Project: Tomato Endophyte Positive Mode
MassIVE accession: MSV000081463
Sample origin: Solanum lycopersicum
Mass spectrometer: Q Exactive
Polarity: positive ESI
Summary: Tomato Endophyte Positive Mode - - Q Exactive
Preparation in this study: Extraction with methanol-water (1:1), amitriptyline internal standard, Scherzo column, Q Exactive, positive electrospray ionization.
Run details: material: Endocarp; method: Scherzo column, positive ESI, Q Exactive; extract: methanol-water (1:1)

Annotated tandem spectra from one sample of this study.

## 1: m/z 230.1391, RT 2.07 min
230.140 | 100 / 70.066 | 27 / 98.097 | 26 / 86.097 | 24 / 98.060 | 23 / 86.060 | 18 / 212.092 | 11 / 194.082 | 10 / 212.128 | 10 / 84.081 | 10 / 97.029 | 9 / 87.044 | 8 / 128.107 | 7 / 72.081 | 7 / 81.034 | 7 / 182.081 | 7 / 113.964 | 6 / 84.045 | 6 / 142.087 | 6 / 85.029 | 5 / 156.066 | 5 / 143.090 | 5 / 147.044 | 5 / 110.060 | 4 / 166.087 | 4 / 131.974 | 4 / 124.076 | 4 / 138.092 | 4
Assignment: The ion is C11H20NO4+. Estimated probability 0.99.
Fragment ions: m/z 70.066 C4H8N+; m/z 72.081 C4H10N+; m/z 81.034 C5H5O+; m/z 84.045 C4H6NO+; m/z 84.081 C5H10N+; m/z 85.029 C4H5O2+; m/z 86.060 C4H8NO+; m/z 86.097 C5H12N+; m/z 87.044 C4H7O2+; m/z 97.029 C5H5O2+; m/z 98.060 C5H8NO+; m/z 98.097 C6H12N+; m/z 110.060 C6H8NO+; m/z 124.076 C7H10NO+; m/z 128.107 C7H14NO+; m/z 138.092 C8H12NO+ (C3H8O3 lost); m/z 142.087 C7H12NO2+ (C4H8O2 lost); m/z 156.066 C7H10NO3+ (C4H10O lost); m/z 166.087 C9H12NO2+ (C2H8O2 lost); m/z 182.081 C9H12NO3+ (C2H8O lost); m/z 212.128 C11H18NO3+ (H2O lost); m/z 230.140 C11H20NO4+ (precursor)

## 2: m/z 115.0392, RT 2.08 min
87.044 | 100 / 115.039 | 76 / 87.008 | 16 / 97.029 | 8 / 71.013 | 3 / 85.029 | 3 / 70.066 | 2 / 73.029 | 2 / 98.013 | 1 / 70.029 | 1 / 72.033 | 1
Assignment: The ion is C5H7O3+. Estimated probability 1.00.
Fragment ions: m/z 87.008 C3H3O3+ (C2H4 lost); m/z 87.044 C4H7O2+ (CO lost); m/z 97.029 C5H5O2+ (H2O lost); m/z 115.039 C5H7O3+ (precursor)

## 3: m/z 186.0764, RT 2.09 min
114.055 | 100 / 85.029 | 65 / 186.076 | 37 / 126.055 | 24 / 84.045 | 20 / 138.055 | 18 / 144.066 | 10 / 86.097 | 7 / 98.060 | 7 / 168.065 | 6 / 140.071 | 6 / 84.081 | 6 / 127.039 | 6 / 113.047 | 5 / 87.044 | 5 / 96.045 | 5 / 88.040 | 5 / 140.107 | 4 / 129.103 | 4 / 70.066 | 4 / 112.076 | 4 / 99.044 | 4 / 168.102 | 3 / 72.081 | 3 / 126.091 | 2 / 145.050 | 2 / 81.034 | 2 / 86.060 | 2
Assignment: The ion is C8H12NO4+. Estimated probability 1.00.
Fragment ions: m/z 70.066 C4H8N+; m/z 84.045 C4H6NO+; m/z 84.081 C5H10N+; m/z 85.029 C4H5O2+; m/z 86.097 C5H12N+ (C3O4 lost); m/z 87.044 C4H7O2+ (C4H5NO2 lost); m/z 88.040 C3H6NO2+ (C5H6O2 lost); m/z 96.045 C5H6NO+ (C3H6O3 lost); m/z 98.060 C5H8NO+ (C3H4O3 lost); m/z 112.076 C6H10NO+ (C2H2O3 lost); m/z 114.055 C5H8NO2+ (C3H4O2 lost); m/z 126.055 C6H8NO2+ (C2H4O2 lost); m/z 127.039 C6H7O3+ (C2H5NO lost); m/z 138.055 C7H8NO2+ (CH4O2 lost); m/z 140.071 C7H10NO2+ (CH2O2 lost); m/z 144.066 C6H10NO3+ (C2H2O lost); m/z 168.065 C8H10NO3+ (H2O lost); m/z 186.076 C8H12NO4+ (precursor)

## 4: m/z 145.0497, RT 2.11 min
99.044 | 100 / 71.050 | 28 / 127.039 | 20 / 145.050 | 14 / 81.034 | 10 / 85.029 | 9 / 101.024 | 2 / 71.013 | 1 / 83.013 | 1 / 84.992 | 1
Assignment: The ion is C6H9O4+. Estimated probability 1.00.
Fragment ions: m/z 71.050 C4H7O+ (C2H2O3 lost); m/z 81.034 C5H5O+ (CH2O2 + H2O lost); m/z 85.029 C4H5O2+ (C2H4O2 lost); m/z 99.044 C5H7O2+ (CH2O2 lost); m/z 127.039 C6H7O3+ (H2O lost); m/z 145.050 C6H9O4+ (precursor)

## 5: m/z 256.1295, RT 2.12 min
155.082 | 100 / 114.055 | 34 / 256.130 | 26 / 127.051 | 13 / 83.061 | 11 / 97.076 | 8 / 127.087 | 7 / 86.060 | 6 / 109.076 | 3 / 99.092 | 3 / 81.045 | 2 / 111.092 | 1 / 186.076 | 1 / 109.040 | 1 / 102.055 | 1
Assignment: The ion is C11H18N3O4+. Likely class: Carboxylic acids and derivatives. Estimated probability 0.96.
Fragment ions: m/z 83.061 C4H7N2+; m/z 86.060 C4H8NO+; m/z 97.076 C5H9N2+; m/z 114.055 C5H8NO2+; m/z 127.051 C5H7N2O2+; m/z 127.087 C6H11N2O+; m/z 155.082 C7H11N2O2+; m/z 256.130 C11H18N3O4+ (precursor)

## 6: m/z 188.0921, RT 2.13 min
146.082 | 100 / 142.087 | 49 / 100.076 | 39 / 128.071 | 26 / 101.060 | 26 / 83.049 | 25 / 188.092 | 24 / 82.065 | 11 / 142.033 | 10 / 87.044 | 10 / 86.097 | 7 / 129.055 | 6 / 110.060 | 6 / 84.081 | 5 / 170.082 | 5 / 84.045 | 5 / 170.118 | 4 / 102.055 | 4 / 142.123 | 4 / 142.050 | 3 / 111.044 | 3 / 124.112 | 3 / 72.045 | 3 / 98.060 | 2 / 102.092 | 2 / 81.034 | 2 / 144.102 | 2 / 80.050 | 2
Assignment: The ion is C8H14NO4+. Estimated probability 0.99.
Fragment ions: m/z 82.065 C5H8N+; m/z 83.049 C5H7O+; m/z 84.045 C4H6NO+; m/z 84.081 C5H10N+; m/z 86.097 C5H12N+; m/z 87.044 C4H7O2+; m/z 100.076 C5H10NO+ (C3H4O3 lost); m/z 101.060 C5H9O2+ (C3H5NO2 lost); m/z 102.055 C4H8NO2+ (C4H6O2 lost); m/z 110.060 C6H8NO+ (C2H6O3 lost); m/z 128.071 C6H10NO2+ (C2H4O2 lost); m/z 129.055 C6H9O3+ (C2H5NO lost); m/z 142.087 C7H12NO2+ (CH2O2 lost); m/z 146.082 C6H12NO3+ (C2H2O lost); m/z 170.082 C8H12NO3+ (H2O lost); m/z 188.092 C8H14NO4+ (precursor)

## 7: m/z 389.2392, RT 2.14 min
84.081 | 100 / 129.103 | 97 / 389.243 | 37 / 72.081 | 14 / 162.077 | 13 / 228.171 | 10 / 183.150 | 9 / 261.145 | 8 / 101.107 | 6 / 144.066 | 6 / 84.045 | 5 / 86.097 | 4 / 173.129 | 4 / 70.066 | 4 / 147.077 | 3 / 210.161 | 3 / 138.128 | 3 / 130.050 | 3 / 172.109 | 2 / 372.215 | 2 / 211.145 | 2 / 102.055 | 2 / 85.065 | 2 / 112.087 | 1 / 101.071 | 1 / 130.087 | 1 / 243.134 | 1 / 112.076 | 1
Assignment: Ion C17H33N4O6+, likely [M+H]+ of C17H32N4O6; structure open. Likely class: Carboxylic acids and derivatives. Estimated probability 0.99.
Fragment ions: m/z 72.081 C4H10N+; m/z 84.045 C4H6NO+; m/z 84.081 C5H10N+; m/z 86.097 C5H12N+; m/z 101.107 C5H13N2+; m/z 129.103 C6H13N2O+; m/z 144.066 C6H10NO3+; m/z 162.077 C6H12NO4+; m/z 173.129 C8H17N2O2+; m/z 183.150 C10H19N2O+; m/z 228.171 C11H22N3O2+; m/z 261.145 C11H21N2O5+; m/z 389.243 C17H33N4O6+ (precursor)

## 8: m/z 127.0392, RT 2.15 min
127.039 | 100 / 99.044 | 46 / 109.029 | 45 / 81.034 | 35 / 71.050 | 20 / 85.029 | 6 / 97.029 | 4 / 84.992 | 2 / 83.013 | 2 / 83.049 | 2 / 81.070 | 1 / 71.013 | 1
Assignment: The ion is C6H7O3+. Estimated probability 1.00.
Fragment ions: m/z 71.050 C4H7O+ (C2O2 lost); m/z 81.034 C5H5O+ (CH2O2 lost); m/z 83.013 C4H3O2+ (C2H4O lost); m/z 83.049 C5H7O+ (CO2 lost); m/z 84.992 C3HO3+ (C3H6 lost); m/z 85.029 C4H5O2+ (C2H2O lost); m/z 97.029 C5H5O2+ (CH2O lost); m/z 99.044 C5H7O2+ (CO lost); m/z 109.029 C6H5O2+ (H2O lost); m/z 127.039 C6H7O3+ (precursor)
